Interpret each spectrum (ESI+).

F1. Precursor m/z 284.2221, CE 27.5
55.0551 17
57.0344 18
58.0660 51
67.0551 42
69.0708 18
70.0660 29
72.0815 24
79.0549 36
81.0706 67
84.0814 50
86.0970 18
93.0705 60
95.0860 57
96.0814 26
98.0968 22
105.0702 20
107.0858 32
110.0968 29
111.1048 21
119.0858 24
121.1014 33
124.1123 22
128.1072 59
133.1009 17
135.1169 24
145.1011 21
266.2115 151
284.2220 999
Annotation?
Fragment formulas: 266.2115 C16H28NO2+, 128.1072 C7H14NO+, 95.0860 C7H11+, 93.0705 C7H9+, 81.0706 C6H9+, 58.0660 C3H8N+. Likely formula C16H29NO3 ([M+H]+, ion C16H30NO3+).

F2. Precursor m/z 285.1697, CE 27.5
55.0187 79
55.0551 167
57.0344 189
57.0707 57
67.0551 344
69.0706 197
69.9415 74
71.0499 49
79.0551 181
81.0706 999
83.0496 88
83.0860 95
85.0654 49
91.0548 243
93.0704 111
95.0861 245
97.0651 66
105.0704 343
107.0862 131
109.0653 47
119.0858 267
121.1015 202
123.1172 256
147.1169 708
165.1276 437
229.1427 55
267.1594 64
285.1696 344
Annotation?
Fragment formulas: 147.1169 C11H15+, 81.0706 C6H9+. The ion is C15H25O5+.

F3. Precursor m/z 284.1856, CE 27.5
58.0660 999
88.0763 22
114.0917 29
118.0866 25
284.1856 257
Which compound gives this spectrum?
The ion is C15H26NO4+.

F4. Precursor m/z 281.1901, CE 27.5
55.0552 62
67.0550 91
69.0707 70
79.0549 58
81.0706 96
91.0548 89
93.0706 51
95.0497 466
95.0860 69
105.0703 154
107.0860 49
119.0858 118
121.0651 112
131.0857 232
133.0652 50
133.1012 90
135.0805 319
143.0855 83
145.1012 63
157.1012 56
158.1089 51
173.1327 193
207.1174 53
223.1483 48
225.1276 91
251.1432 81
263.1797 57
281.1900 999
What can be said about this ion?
Peaks explained: 173.1327 C13H17+, 135.0805 C9H11O+, 131.0857 C10H11+, 95.0497 C6H7O+. The ion is C20H25O+.

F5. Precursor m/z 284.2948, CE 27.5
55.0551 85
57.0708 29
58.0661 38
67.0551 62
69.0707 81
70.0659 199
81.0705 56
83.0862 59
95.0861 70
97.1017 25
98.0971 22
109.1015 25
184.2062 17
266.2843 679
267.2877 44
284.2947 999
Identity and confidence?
Assigned ions: 266.2843 C18H36N+, 70.0659 C4H8N+, 55.0551 C4H7+. Likely formula C18H37NO ([M+H]+, ion C18H38NO+).

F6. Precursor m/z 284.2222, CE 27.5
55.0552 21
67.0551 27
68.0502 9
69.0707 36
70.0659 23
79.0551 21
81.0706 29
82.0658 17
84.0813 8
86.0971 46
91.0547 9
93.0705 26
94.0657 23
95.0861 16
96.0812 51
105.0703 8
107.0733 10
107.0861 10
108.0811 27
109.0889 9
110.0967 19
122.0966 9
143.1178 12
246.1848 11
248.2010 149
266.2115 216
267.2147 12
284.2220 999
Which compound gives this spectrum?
Fragment formulas: 266.2115 C16H28NO2+, 248.2010 C16H26NO+, 96.0812 C6H10N+, 86.0971 C5H12N+. Likely formula C16H29NO3 ([M+H]+, ion C16H30NO3+).

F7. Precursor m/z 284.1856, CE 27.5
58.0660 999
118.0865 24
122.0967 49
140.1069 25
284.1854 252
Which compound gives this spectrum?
Main product ions: 122.0967 C8H12N+, 58.0660 C3H8N+. The ion is C15H26NO4+.

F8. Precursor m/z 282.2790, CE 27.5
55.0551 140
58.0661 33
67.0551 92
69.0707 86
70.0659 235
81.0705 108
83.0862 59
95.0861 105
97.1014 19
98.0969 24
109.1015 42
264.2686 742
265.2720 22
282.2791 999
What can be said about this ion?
Assigned ions: 264.2686 C18H34N+, 70.0659 C4H8N+, 55.0551 C4H7+. Likely formula C18H35NO ([M+H]+, ion C18H36NO+).
Ranked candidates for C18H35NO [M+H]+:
  CC(O)CCCCCCCC1CCC(C)C2CCCN12 6%
  C=CCCCCCCCCCCC1CCC(O)C(C)N1 (in silico) 5%
  other 89%
